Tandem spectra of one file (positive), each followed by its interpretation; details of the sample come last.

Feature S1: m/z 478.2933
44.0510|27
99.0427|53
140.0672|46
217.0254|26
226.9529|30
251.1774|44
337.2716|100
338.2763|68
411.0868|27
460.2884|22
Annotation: Fragments: 337.2716 C21H37O3+, 251.1774 C12H28O3P+, 217.0254 C8H10O5P+. LPE 18:2, C23H44NO7P, [M+H]+; lysophosphatidylethanolamine by its class-specific fragments. It comes off at 914 s.

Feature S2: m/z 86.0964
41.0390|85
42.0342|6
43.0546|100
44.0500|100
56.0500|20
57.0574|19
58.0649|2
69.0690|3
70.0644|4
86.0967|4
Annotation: Main product ions: 44.0500 C2H6N+, 43.0546 C3H7+. Ion formula C5H12N+; adduct and structure open. It comes off at 1171 s.

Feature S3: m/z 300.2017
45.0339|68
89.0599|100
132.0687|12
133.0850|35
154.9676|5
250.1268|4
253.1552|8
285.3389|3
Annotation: Fragment formulas: 133.0850 C6H13O3+, 89.0599 C4H9O2+, 45.0339 C2H5O+. Hexaethylene glycol, OCCOCCOCCOCCOCCOCCO; C12H26O7, [M+NH4]+. No standard was run. It comes off at 1950 s.
Candidates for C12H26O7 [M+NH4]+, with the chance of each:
  Hexaethylene glycol, OCCOCCOCCOCCOCCOCCO (90%)
  not listed (10%)

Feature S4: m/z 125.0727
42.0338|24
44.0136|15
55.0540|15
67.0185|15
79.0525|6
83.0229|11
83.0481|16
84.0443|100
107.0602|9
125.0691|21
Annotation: Assigned ions: 84.0443 C4H6NO+, 83.0481 C5H7O+, 55.0540 C4H7+, 42.0338 C2H4N+. Ion formula C6H9N2O+; adduct and structure open. It comes off at 2456 s.

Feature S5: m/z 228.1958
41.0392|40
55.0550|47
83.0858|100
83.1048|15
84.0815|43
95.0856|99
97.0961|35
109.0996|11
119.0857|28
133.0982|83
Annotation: Fragments: 95.0856 C7H11+, 83.0858 C6H11+. Ion formula C13H26NO2+; adduct and structure open. It comes off at 2540 s.

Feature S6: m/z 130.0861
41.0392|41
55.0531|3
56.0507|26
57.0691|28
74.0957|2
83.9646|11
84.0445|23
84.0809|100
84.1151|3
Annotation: Main product ions: 84.0809 C5H10N+, 84.0445 C4H6NO+, 57.0691 C4H9+, 41.0392 C3H5+. Likely formula C6H11NO2 ([M+H]+, ion C6H12NO2+). Class: Carboxylic acids and derivatives. It comes off at 2631 s.

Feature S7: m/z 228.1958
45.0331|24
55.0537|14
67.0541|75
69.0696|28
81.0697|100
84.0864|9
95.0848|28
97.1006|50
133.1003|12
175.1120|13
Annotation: Ion formula C13H26NO2+; adduct and structure open. It comes off at 3111 s.

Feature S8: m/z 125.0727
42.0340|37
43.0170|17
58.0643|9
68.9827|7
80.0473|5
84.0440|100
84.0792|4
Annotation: Assigned ions: 84.0440 C4H6NO+, 58.0643 C3H8N+, 43.0170 C2H3O+, 42.0340 C2H4N+. Ion formula C6H9N2O+; adduct and structure open. It comes off at 3129 s.

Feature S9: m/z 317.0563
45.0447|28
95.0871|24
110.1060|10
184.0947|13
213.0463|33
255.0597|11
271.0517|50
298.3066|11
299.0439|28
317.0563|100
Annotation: No annotation. It comes off at 3236 s.

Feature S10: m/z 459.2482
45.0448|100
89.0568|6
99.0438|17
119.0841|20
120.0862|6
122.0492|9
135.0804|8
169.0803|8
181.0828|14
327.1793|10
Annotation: Unassigned. It comes off at 3860 s.

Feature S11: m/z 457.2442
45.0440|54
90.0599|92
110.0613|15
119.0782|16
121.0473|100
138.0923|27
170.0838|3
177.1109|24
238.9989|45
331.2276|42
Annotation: Not annotated. It comes off at 6235 s.

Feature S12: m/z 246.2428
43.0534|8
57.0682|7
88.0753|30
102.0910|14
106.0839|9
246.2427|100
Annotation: Ion formula C14H32NO2+; adduct and structure open. It comes off at 6264 s.

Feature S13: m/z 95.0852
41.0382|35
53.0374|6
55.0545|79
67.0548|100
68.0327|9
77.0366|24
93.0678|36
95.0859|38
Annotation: Ion formula C7H11+; adduct and structure open. It comes off at 6542 s.

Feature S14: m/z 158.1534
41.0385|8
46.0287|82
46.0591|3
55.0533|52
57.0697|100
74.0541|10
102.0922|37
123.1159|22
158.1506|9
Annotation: Fragment formulas: 57.0697 C4H9+, 55.0533 C4H7+, 46.0287 CH4NO+. Likely formula C9H19NO ([M+H]+, ion C9H20NO+). Class: Carboxylic acids and derivatives. It comes off at 6562 s.

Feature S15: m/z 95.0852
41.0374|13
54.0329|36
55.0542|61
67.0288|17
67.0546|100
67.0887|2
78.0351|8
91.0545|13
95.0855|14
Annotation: Ion formula C7H11+; adduct and structure open. Possibly formed in the source. It comes off at 6566 s.

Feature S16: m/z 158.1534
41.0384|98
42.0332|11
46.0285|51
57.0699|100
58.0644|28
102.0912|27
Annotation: Main product ions: 57.0699 C4H9+, 46.0285 CH4NO+, 41.0384 C3H5+. Likely formula C9H19NO ([M+H]+, ion C9H20NO+). Class: Carboxylic acids and derivatives. It comes off at 6644 s.

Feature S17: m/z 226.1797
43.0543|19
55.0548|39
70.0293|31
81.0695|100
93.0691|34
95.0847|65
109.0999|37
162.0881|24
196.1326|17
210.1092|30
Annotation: Fragment formulas: 95.0847 C7H11+, 81.0695 C6H9+, 55.0548 C4H7+. Ion formula C13H24NO2+; adduct and structure open. It comes off at 7059 s.

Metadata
Species: Homo sapiens
Acquired on: 6545 Q-TOF LC/MS
Study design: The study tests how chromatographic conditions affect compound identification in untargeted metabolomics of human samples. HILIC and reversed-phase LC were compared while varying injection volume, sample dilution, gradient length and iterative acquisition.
Sample metadata: dose: 10 uL injection
Data set: Metabolomics Workbench ST001753 - GNPS Modifying Chromatography Conditions for Improved Unknown Feature Identification in Untargeted Metabolomics
